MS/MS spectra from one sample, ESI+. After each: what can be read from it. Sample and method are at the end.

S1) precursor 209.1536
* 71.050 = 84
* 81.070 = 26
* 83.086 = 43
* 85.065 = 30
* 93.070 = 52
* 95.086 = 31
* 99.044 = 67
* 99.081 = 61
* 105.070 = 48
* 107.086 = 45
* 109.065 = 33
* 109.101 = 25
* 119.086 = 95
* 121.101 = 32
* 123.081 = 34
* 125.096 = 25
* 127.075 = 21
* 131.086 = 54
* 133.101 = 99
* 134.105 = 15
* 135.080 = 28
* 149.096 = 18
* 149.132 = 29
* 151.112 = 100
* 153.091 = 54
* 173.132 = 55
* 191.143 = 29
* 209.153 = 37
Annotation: Ion formula C13H21O2+; adduct and structure open. Estimated probability 1.00. Eluted at 2.5 min.
Fragment ions: 71.050 C4H7O+ | 81.070 C6H9+ | 83.086 C6H11+ | 85.065 C5H9O+ | 93.070 C7H9+ | 95.086 C7H11+ | 99.044 C5H7O2+ | 99.081 C6H11O+ | 105.070 C8H9+ | 107.086 C8H11+ | 109.065 C7H9O+ | 109.101 C8H13+ | 119.086 C9H11+ | 121.101 C9H13+ | 123.081 C8H11O+ | 125.096 C8H13O+ | 127.075 C7H11O2+ | 131.086 C10H11+ | 133.101 C10H13+ | 135.080 C9H11O+ | 149.096 C10H13O+ | 149.132 C11H17+ | 151.112 C10H15O+ | 153.091 C9H13O2+ | 173.132 C13H17+ | 191.143 C13H19O+ | 209.153 precursor

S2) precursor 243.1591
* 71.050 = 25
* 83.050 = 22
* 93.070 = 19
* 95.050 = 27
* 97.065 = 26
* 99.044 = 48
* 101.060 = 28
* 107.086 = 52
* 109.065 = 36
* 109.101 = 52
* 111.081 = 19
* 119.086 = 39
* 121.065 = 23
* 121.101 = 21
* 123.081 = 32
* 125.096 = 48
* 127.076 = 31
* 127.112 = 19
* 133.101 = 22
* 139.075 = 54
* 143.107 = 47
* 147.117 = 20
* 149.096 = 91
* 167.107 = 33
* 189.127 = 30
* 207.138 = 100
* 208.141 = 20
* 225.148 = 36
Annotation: Ion formula C13H23O4+; adduct and structure open. Estimated probability 1.00. Eluted at 2.5 min.
Fragment ions: 71.050 C4H7O+ | 83.050 C5H7O+ | 93.070 C7H9+ | 95.050 C6H7O+ | 97.065 C6H9O+ | 99.044 C5H7O2+ | 101.060 C5H9O2+ | 107.086 C8H11+ | 109.065 C7H9O+ | 109.101 C8H13+ | 111.081 C7H11O+ | 119.086 C9H11+ | 121.065 C8H9O+ | 121.101 C9H13+ | 123.081 C8H11O+ | 125.096 C8H13O+ | 127.076 C7H11O2+ | 127.112 C8H15O+ | 133.101 C10H13+ | 139.075 C8H11O2+ | 143.107 C8H15O2+ | 147.117 C11H15+ | 149.096 C10H13O+ | 167.107 C10H15O2+ | 189.127 C13H17O+ | 207.138 C13H19O2+ | 225.148 C13H21O3+

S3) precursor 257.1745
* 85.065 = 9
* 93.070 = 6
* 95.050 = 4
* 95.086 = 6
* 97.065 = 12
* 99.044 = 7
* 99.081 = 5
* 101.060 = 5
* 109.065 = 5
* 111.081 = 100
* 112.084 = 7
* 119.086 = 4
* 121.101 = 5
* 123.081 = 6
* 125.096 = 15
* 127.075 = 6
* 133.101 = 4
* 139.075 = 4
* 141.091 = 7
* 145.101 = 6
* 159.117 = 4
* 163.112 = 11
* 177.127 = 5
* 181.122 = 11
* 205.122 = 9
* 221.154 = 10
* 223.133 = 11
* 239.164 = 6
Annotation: Ion formula C14H25O4+; adduct and structure open. Estimated probability 0.98. Eluted at 2.5 min.
Fragment ions: 85.065 C5H9O+ | 93.070 C7H9+ | 95.050 C6H7O+ | 95.086 C7H11+ | 97.065 C6H9O+ | 99.044 C5H7O2+ | 99.081 C6H11O+ | 101.060 C5H9O2+ | 109.065 C7H9O+ | 111.081 C7H11O+ | 119.086 C9H11+ | 121.101 C9H13+ | 123.081 C8H11O+ | 125.096 C8H13O+ | 127.075 C7H11O2+ | 133.101 C10H13+ | 139.075 C8H11O2+ | 141.091 C8H13O2+ | 145.101 C11H13+ | 163.112 C11H15O+ | 177.127 C12H17O+ | 181.122 C11H17O2+ | 205.122 C13H17O2+ | 221.154 C14H21O2+ | 223.133 C13H19O3+ | 239.164 C14H23O3+

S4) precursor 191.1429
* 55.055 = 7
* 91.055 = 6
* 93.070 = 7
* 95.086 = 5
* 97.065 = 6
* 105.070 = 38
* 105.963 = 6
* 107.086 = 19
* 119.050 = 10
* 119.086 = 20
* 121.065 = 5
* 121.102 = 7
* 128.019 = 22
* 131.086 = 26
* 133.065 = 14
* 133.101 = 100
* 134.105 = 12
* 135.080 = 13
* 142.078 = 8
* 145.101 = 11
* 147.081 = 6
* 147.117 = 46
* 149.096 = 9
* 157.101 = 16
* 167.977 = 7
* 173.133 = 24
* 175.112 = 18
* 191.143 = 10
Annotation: Ion formula C13H19O+; adduct and structure open. Estimated probability 1.00. Eluted at 2.6 min.
Fragment ions: 55.055 C4H7+ | 91.055 C7H7+ | 93.070 C7H9+ | 95.086 C7H11+ | 97.065 C6H9O+ | 105.070 C8H9+ | 107.086 C8H11+ | 119.050 C8H7O+ | 119.086 C9H11+ | 121.065 C8H9O+ | 121.102 C9H13+ | 131.086 C10H11+ | 133.065 C9H9O+ | 133.101 C10H13+ | 135.080 C9H11O+ | 145.101 C11H13+ | 147.081 C10H11O+ | 147.117 C11H15+ | 149.096 C10H13O+ | 157.101 C12H13+ | 173.133 C13H17+ | 175.112 C12H15O+ | 191.143 precursor

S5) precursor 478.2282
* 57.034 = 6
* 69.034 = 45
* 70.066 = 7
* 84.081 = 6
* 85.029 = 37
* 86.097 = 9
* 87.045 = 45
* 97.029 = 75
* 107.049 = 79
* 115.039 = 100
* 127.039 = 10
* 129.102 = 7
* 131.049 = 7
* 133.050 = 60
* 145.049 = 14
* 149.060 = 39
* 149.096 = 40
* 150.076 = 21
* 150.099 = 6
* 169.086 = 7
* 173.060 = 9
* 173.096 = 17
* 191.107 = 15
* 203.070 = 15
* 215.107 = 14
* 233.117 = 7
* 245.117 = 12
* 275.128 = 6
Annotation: Ion formula C21H36NO11+; adduct and structure open. Likely class: Fatty Acyls. Estimated probability 1.00. Eluted at 2.6 min.
Fragment ions: 57.034 C3H5O+ | 69.034 C4H5O+ | 85.029 C4H5O2+ | 87.045 C4H7O2+ | 97.029 C5H5O2+ | 107.049 C7H7O+ | 115.039 C5H7O3+ | 127.039 C6H7O3+ | 131.049 C9H7O+ | 133.050 C5H9O4+ | 145.049 C6H9O4+ | 149.060 C9H9O2+ | 149.096 C10H13O+ | 150.076 C5H12NO4+ | 169.086 C9H13O3+ | 173.060 C11H9O2+ | 173.096 C12H13O+ | 191.107 C12H15O2+ | 203.070 C12H11O3+ | 215.107 C14H15O2+ | 233.117 C14H17O3+ | 245.117 C15H17O3+

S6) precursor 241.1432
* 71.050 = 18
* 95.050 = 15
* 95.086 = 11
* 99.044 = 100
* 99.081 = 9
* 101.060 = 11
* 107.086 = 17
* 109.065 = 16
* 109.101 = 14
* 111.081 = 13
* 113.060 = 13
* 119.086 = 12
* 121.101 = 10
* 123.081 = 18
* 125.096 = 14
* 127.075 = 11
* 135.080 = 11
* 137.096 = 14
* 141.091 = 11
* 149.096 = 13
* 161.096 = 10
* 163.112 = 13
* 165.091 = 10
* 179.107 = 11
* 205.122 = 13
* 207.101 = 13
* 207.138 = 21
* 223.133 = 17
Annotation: C13H21O4+; most likely C13H20O4 as [M+H]+. No structure assigned. Estimated probability 0.81. Eluted at 2.6 min.
Fragment ions: 71.050 C4H7O+ | 95.050 C6H7O+ | 95.086 C7H11+ | 99.044 C5H7O2+ | 99.081 C6H11O+ | 101.060 C5H9O2+ | 107.086 C8H11+ | 109.065 C7H9O+ | 109.101 C8H13+ | 111.081 C7H11O+ | 113.060 C6H9O2+ | 119.086 C9H11+ | 121.101 C9H13+ | 123.081 C8H11O+ | 125.096 C8H13O+ | 127.075 C7H11O2+ | 135.080 C9H11O+ | 137.096 C9H13O+ | 141.091 C8H13O2+ | 149.096 C10H13O+ | 161.096 C11H13O+ | 163.112 C11H15O+ | 165.091 C10H13O2+ | 179.107 C11H15O2+ | 205.122 C13H17O2+ | 207.101 C12H15O3+ | 223.133 C13H19O3+

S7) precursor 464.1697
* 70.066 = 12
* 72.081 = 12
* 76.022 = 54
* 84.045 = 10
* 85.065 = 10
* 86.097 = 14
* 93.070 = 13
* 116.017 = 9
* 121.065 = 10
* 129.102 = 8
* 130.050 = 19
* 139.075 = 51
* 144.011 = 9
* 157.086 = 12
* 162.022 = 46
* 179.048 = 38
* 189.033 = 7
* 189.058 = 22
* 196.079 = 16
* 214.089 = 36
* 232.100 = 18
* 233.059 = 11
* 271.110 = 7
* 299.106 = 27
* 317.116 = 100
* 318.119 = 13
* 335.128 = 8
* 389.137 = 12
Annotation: C18H30N3O9S+; most likely C18H29N3O9S as [M+H]+. No structure assigned. Likely class: Carboxylic acids and derivatives. Estimated probability 0.94. Eluted at 2.6 min.
Fragment ions: 70.066 C4H8N+ | 72.081 C4H10N+ | 76.022 C2H6NS+ | 84.045 C4H6NO+ | 85.065 C5H9O+ | 86.097 C5H12N+ | 93.070 C7H9+ | 116.017 C4H6NOS+ | 121.065 C8H9O+ | 129.102 C6H13N2O+ | 130.050 C5H8NO3+ | 139.075 C8H11O2+ | 144.011 C5H6NO2S+ | 157.086 C8H13O3+ | 162.022 C5H8NO3S+ | 189.058 C8H13O3S+ | 196.079 C10H14NOS+ | 214.089 C10H16NO2S+ | 232.100 C16H12N2+• | 299.106 C13H19N2O4S+ | 317.116 C13H21N2O5S+ | 335.128 C13H23N2O6S+

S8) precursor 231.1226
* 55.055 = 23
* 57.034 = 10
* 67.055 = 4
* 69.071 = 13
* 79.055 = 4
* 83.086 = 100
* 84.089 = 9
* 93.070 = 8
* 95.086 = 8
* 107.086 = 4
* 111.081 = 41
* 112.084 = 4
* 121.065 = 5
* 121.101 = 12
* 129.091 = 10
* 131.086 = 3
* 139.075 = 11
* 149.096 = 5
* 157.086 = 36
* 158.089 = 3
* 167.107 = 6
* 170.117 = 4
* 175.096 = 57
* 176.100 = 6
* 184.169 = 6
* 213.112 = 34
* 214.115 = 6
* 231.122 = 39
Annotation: C11H19O5+; most likely C11H18O5 as [M+H]+. No structure assigned. Estimated probability 0.89. Eluted at 2.6 min.
Ranked candidates for C11H18O5 [M+H]+: 8-(oxiran-2-ylmethoxy)-8-oxooctanoic acid, O=C(O)CCCCCCC(=O)OCC1CO1 (0.28) | none of these (0.72)
Fragment ions: 55.055 C4H7+ | 57.034 C3H5O+ | 69.071 C5H9+ | 83.086 C6H11+ | 93.070 C7H9+ | 95.086 C7H11+ | 111.081 C7H11O+ | 121.065 C8H9O+ | 121.101 C9H13+ | 129.091 C7H13O2+ | 139.075 C8H11O2+ | 149.096 C10H13O+ | 157.086 C8H13O3+ | 167.107 C10H15O2+ | 175.096 C8H15O4+ | 213.112 C11H17O4+ | 231.122 precursor

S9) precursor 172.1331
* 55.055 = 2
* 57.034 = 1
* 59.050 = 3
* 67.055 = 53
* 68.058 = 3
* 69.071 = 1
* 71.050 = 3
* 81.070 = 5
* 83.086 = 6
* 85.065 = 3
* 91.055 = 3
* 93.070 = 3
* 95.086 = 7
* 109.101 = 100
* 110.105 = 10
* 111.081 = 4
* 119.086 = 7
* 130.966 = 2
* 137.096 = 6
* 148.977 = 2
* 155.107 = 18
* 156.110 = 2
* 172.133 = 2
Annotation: C9H18NO2+; most likely C9H14O2 as [M+NH4]+. No structure assigned. Estimated probability 0.94. Eluted at 2.6 min.
Fragment ions: 67.055 C5H7+ | 81.070 C6H9+ | 83.086 C6H11+ | 95.086 C7H11+ | 109.101 C8H13+ | 111.081 C7H11O+ | 119.086 C9H11+ | 137.096 C9H13O+ | 155.107 C9H15O2+ | 172.133 precursor

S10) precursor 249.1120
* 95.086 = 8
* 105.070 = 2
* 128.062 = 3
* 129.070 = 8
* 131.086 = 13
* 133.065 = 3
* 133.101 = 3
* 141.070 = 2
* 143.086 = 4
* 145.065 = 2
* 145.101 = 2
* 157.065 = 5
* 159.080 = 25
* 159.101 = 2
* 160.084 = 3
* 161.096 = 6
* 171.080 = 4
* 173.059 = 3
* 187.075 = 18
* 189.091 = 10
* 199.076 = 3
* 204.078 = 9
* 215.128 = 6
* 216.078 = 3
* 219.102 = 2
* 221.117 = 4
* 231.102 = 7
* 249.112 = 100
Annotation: Ion formula C14H17O4+; adduct and structure open. Estimated probability 1.00. Eluted at 2.7 min.
Fragment ions: 95.086 C7H11+ | 105.070 C8H9+ | 128.062 C10H8+• | 129.070 C10H9+ | 131.086 C10H11+ | 133.065 C9H9O+ | 133.101 C10H13+ | 141.070 C11H9+ | 143.086 C11H11+ | 145.065 C10H9O+ | 145.101 C11H13+ | 157.065 C11H9O+ | 159.080 C11H11O+ | 161.096 C11H13O+ | 171.080 C12H11O+ | 173.059 C11H9O2+ | 187.075 C12H11O2+ | 189.091 C12H13O2+ | 199.076 C13H11O2+ | 204.078 C12H12O3+• | 216.078 C13H12O3+• | 219.102 C13H15O3+ | 221.117 C13H17O3+ | 231.102 C14H15O3+ | 249.112 precursor

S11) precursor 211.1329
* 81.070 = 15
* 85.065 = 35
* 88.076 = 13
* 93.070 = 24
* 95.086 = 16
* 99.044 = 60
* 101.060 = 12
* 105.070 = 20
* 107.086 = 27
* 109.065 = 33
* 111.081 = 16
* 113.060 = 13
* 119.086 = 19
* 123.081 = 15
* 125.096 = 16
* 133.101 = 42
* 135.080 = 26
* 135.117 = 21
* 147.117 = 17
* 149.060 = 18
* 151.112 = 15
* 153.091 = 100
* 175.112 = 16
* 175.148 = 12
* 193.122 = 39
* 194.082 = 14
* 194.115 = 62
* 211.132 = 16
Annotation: C12H19O3+; most likely C12H18O3 as [M+H]+. No structure assigned. Estimated probability 0.92. Eluted at 2.7 min.
Fragment ions: 81.070 C6H9+ | 85.065 C5H9O+ | 93.070 C7H9+ | 95.086 C7H11+ | 99.044 C5H7O2+ | 101.060 C5H9O2+ | 105.070 C8H9+ | 107.086 C8H11+ | 109.065 C7H9O+ | 111.081 C7H11O+ | 113.060 C6H9O2+ | 119.086 C9H11+ | 123.081 C8H11O+ | 125.096 C8H13O+ | 133.101 C10H13+ | 135.080 C9H11O+ | 135.117 C10H15+ | 147.117 C11H15+ | 149.060 C9H9O2+ | 151.112 C10H15O+ | 153.091 C9H13O2+ | 175.112 C12H15O+ | 193.122 C12H17O2+ | 211.132 precursor

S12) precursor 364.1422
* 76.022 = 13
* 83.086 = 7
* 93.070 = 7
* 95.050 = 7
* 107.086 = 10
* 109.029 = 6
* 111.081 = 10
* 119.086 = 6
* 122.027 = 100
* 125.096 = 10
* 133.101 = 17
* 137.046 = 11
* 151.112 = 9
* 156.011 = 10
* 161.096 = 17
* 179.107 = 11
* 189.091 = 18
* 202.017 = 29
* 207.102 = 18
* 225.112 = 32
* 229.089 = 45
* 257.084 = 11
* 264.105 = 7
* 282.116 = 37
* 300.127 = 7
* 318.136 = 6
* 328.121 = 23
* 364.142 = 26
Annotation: C15H26NO7S+; most likely C15H25NO7S as [M+H]+. No structure assigned. Likely class: Carboxylic acids and derivatives. Estimated probability 0.96. Eluted at 2.7 min.
Fragment ions: 76.022 C2H6NS+ | 83.086 C6H11+ | 93.070 C7H9+ | 95.050 C6H7O+ | 107.086 C8H11+ | 109.029 C6H5O2+ | 111.081 C7H11O+ | 119.086 C9H11+ | 122.027 C3H8NO2S+ | 125.096 C8H13O+ | 133.101 C10H13+ | 151.112 C10H15O+ | 156.011 C6H6NO2S+ | 161.096 C11H13O+ | 179.107 C11H15O2+ | 189.091 C12H13O2+ | 202.017 C7H8NO4S+ | 207.102 C12H15O3+ | 225.112 C12H17O4+ | 229.089 C11H17O3S+ | 264.105 C14H18NO2S+ | 282.116 C14H20NO3S+ | 300.127 C14H22NO4S+ | 328.121 C15H22NO5S+ | 364.142 precursor

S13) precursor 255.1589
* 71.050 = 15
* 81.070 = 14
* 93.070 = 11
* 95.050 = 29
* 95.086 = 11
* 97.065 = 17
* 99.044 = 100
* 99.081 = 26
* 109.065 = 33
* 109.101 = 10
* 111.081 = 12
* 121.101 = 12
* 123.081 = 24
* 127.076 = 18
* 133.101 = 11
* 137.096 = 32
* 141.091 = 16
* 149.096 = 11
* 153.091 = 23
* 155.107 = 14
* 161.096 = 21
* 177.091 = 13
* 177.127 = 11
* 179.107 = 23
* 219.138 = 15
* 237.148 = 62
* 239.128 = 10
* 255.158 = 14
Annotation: Ion formula C14H23O4+; adduct and structure open. Estimated probability 0.93. Eluted at 2.7 min.
Ranked candidates for C14H22O4 [M+H]+: tetradecane-2,5,8,11-tetrone, CCCC(=O)CCC(=O)CCC(=O)CCC(C)=O (0.08) | tetradecane-2,5,10,13-tetrone, CC(=O)CCC(=O)CCCCC(=O)CCC(C)=O (0.07) | none of these (0.85)
Fragment ions: 71.050 C4H7O+ | 81.070 C6H9+ | 93.070 C7H9+ | 95.050 C6H7O+ | 95.086 C7H11+ | 97.065 C6H9O+ | 99.044 C5H7O2+ | 99.081 C6H11O+ | 109.065 C7H9O+ | 109.101 C8H13+ | 111.081 C7H11O+ | 121.101 C9H13+ | 123.081 C8H11O+ | 127.076 C7H11O2+ | 133.101 C10H13+ | 137.096 C9H13O+ | 141.091 C8H13O2+ | 149.096 C10H13O+ | 153.091 C9H13O2+ | 155.107 C9H15O2+ | 161.096 C11H13O+ | 177.091 C11H13O2+ | 177.127 C12H17O+ | 179.107 C11H15O2+ | 219.138 C14H19O2+ | 237.148 C14H21O3+ | 239.128 C13H19O4+ | 255.158 precursor

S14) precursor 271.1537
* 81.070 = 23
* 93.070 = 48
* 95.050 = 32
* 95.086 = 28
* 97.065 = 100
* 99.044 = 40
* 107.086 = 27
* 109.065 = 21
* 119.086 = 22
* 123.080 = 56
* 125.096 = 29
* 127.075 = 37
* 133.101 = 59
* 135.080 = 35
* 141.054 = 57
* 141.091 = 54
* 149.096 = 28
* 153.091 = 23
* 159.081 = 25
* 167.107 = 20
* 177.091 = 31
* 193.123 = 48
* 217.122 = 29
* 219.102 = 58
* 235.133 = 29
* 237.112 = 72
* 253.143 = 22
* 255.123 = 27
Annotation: Ion formula C14H23O5+; adduct and structure open. Estimated probability 0.91. Eluted at 2.7 min.
Fragment ions: 81.070 C6H9+ | 93.070 C7H9+ | 95.050 C6H7O+ | 95.086 C7H11+ | 97.065 C6H9O+ | 99.044 C5H7O2+ | 107.086 C8H11+ | 109.065 C7H9O+ | 119.086 C9H11+ | 123.080 C8H11O+ | 125.096 C8H13O+ | 127.075 C7H11O2+ | 133.101 C10H13+ | 135.080 C9H11O+ | 141.054 C7H9O3+ | 141.091 C8H13O2+ | 149.096 C10H13O+ | 153.091 C9H13O2+ | 159.081 C11H11O+ | 167.107 C10H15O2+ | 177.091 C11H13O2+ | 193.123 C12H17O2+ | 217.122 C14H17O2+ | 219.102 C13H15O3+ | 235.133 C14H19O3+ | 237.112 C13H17O4+ | 253.143 C14H21O4+ | 255.123 C13H19O5+

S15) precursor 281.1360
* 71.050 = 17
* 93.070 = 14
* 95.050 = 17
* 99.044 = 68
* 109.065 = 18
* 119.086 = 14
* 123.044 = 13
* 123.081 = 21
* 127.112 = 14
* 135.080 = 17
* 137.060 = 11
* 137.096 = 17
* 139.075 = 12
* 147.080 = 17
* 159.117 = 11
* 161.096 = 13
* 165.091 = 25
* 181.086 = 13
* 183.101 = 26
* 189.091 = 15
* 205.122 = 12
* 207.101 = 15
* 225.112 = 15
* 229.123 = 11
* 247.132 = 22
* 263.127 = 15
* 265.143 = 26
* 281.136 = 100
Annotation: Ion formula C13H22NaO5+; adduct and structure open. Another ion of the same compound would help confirm this. Estimated probability 0.94. Eluted at 2.7 min.
Fragment ions: 71.050 C4H7O+ | 93.070 C7H9+ | 95.050 C6H7O+ | 99.044 C5H7O2+ | 109.065 C7H9O+ | 119.086 C9H11+ | 123.044 C7H7O2+ | 123.081 C8H11O+ | 127.112 C8H15O+ | 135.080 C9H11O+ | 137.060 C8H9O2+ | 137.096 C9H13O+ | 139.075 C8H11O2+ | 147.080 C10H11O+ | 159.117 C12H15+ | 161.096 C11H13O+ | 165.091 C10H13O2+ | 181.086 C10H13O3+ | 183.101 C10H15O3+ | 189.091 C12H13O2+ | 205.122 C13H17O2+ | 207.101 C12H15O3+ | 225.112 C12H17O4+ | 263.127 C13H20NaO4+ | 281.136 precursor

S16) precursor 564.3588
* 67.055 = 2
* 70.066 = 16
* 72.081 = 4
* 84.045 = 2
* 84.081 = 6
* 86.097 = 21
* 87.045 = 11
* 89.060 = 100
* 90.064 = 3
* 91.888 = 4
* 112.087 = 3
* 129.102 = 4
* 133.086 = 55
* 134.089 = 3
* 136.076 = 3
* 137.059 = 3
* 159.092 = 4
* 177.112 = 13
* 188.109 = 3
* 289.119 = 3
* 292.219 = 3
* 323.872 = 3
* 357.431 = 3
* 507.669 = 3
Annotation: Ion formula C24H54NO13+; adduct and structure open. Likely class: Organooxygen compounds. Estimated probability 1.00. Eluted at 2.7 min.
Fragment ions: 87.045 C4H7O2+ | 89.060 C4H9O2+ | 133.086 C6H13O3+ | 177.112 C8H17O4+

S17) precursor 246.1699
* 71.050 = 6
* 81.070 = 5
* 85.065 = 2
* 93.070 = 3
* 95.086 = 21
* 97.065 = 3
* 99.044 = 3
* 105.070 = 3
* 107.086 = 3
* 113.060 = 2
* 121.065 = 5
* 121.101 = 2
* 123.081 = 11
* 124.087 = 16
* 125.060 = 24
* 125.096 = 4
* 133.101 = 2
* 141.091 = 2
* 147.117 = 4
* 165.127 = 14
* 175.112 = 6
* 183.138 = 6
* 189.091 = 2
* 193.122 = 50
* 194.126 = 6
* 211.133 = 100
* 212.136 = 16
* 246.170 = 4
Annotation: C12H24NO4+; most likely C12H20O4 as [M+NH4]+. No structure assigned. Estimated probability 0.99. Eluted at 2.8 min.
Fragment ions: 71.050 C4H7O+ | 81.070 C6H9+ | 95.086 C7H11+ | 121.065 C8H9O+ | 123.081 C8H11O+ | 125.060 C7H9O2+ | 147.117 C11H15+ | 165.127 C11H17O+ | 175.112 C12H15O+ | 183.138 C11H19O2+ | 193.122 C12H17O2+ | 211.133 C12H19O3+ | 246.170 precursor

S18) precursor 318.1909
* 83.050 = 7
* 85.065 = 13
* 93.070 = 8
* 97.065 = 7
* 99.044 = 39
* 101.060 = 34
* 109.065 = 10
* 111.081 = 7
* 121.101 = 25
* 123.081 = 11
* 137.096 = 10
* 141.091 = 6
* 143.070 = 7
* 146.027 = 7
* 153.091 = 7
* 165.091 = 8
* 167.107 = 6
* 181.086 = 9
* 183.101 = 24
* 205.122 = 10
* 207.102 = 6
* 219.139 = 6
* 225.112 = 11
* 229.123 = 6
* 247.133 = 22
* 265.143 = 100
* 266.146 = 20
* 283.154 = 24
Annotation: C15H28NO6+; most likely C15H24O6 as [M+NH4]+. No structure assigned. Estimated probability 0.98. Eluted at 2.8 min.
Fragment ions: 83.050 C5H7O+ | 85.065 C5H9O+ | 93.070 C7H9+ | 97.065 C6H9O+ | 99.044 C5H7O2+ | 101.060 C5H9O2+ | 109.065 C7H9O+ | 111.081 C7H11O+ | 121.101 C9H13+ | 123.081 C8H11O+ | 137.096 C9H13O+ | 141.091 C8H13O2+ | 143.070 C7H11O3+ | 153.091 C9H13O2+ | 165.091 C10H13O2+ | 167.107 C10H15O2+ | 183.101 C10H15O3+ | 205.122 C13H17O2+ | 207.102 C12H15O3+ | 219.139 C14H19O2+ | 225.112 C12H17O4+ | 229.123 C15H17O2+ | 247.133 C15H19O3+ | 265.143 C15H21O4+ | 283.154 C15H23O5+

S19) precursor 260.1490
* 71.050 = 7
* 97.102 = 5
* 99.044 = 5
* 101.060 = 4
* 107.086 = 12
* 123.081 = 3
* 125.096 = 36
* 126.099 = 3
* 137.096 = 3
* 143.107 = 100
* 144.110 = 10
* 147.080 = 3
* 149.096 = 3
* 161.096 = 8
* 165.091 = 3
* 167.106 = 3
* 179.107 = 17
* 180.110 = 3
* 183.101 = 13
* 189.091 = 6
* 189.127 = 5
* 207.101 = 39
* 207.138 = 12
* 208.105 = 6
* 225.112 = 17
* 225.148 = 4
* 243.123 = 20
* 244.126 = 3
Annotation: Ion formula C12H22NO5+; adduct and structure open. Estimated probability 1.00. Eluted at 2.8 min.
Fragment ions: 71.050 C4H7O+ | 97.102 C7H13+ | 99.044 C5H7O2+ | 107.086 C8H11+ | 125.096 C8H13O+ | 143.107 C8H15O2+ | 161.096 C11H13O+ | 179.107 C11H15O2+ | 183.101 C10H15O3+ | 189.091 C12H13O2+ | 207.101 C12H15O3+ | 225.112 C12H17O4+ | 243.123 C12H19O5+

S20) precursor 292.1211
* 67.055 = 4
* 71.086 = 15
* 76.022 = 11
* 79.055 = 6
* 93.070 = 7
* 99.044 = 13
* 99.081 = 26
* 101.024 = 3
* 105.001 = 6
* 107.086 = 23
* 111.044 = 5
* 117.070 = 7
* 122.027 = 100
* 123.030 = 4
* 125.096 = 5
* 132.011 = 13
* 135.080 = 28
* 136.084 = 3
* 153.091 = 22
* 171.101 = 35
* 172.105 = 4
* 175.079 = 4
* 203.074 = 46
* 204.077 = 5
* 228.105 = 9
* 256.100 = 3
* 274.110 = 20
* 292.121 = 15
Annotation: C12H22NO5S+; most likely C12H21NO5S as [M+H]+. No structure assigned. Likely class: Carboxylic acids and derivatives. Estimated probability 0.99. Eluted at 2.8 min.
Fragment ions: 71.086 C5H11+ | 76.022 C2H6NS+ | 79.055 C6H7+ | 93.070 C7H9+ | 99.044 C5H7O2+ | 99.081 C6H11O+ | 105.001 C3H5O2S+ | 107.086 C8H11+ | 111.044 C6H7O2+ | 117.070 C9H9+ | 122.027 C3H8NO2S+ | 125.096 C8H13O+ | 132.011 C4H6NO2S+ | 135.080 C9H11O+ | 153.091 C9H13O2+ | 171.101 C9H15O3+ | 203.074 C9H15O3S+ | 228.105 C11H18NO2S+ | 274.110 C12H20NO4S+ | 292.121 precursor

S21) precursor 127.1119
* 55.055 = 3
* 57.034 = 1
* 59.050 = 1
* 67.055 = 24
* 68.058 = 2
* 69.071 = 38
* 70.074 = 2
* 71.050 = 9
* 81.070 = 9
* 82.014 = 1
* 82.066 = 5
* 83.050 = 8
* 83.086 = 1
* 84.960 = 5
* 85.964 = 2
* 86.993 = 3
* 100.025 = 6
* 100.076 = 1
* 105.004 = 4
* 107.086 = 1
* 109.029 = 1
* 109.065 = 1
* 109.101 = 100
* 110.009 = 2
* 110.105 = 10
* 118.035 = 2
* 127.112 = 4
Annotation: Ion formula C8H15O+; adduct and structure open. Estimated probability 1.00. Eluted at 2.8 min.
Ranked candidates for C8H14O [M+H]+: sulcatone, CC(=O)CCC=C(C)C (0.17) | 5-Octen-2-one, CCC=CCCC(C)=O (0.05) | 5-Methyl-5-hepten-2-one, CC=C(C)CCC(C)=O (0.05) | none of these (0.73)
Fragment ions: 67.055 C5H7+ | 69.071 C5H9+ | 71.050 C4H7O+ | 81.070 C6H9+ | 83.050 C5H7O+ | 109.101 C8H13+ | 127.112 precursor

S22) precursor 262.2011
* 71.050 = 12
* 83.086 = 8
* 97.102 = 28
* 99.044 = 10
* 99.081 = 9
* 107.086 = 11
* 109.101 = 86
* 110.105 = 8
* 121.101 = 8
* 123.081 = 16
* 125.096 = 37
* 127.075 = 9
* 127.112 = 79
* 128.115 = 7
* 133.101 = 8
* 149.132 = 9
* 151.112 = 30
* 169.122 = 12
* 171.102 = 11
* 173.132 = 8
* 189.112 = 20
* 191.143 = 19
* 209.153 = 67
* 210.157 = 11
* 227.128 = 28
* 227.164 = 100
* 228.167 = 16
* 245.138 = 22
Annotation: C13H28NO4+; most likely C13H24O4 as [M+NH4]+. No structure assigned. Estimated probability 0.97. Eluted at 2.8 min.
Ranked candidates for C13H24O4 [M+NH4]+: CC(=O)CCC(O)C1(C)CCC(C(C)(C)O)O1 (0.11) | none of these (0.89)
Fragment ions: 71.050 C4H7O+ | 83.086 C6H11+ | 97.102 C7H13+ | 99.044 C5H7O2+ | 99.081 C6H11O+ | 107.086 C8H11+ | 109.101 C8H13+ | 121.101 C9H13+ | 123.081 C8H11O+ | 125.096 C8H13O+ | 127.075 C7H11O2+ | 127.112 C8H15O+ | 133.101 C10H13+ | 149.132 C11H17+ | 151.112 C10H15O+ | 169.122 C10H17O2+ | 173.132 C13H17+ | 189.112 C9H17O4+ | 191.143 C13H19O+ | 209.153 C13H21O2+ | 227.164 C13H23O3+

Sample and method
Organism listed for the study: Homo sapiens
MS platform: Q Exactive
Study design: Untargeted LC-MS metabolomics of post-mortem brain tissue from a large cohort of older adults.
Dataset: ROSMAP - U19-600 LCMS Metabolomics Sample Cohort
Keywords: brain
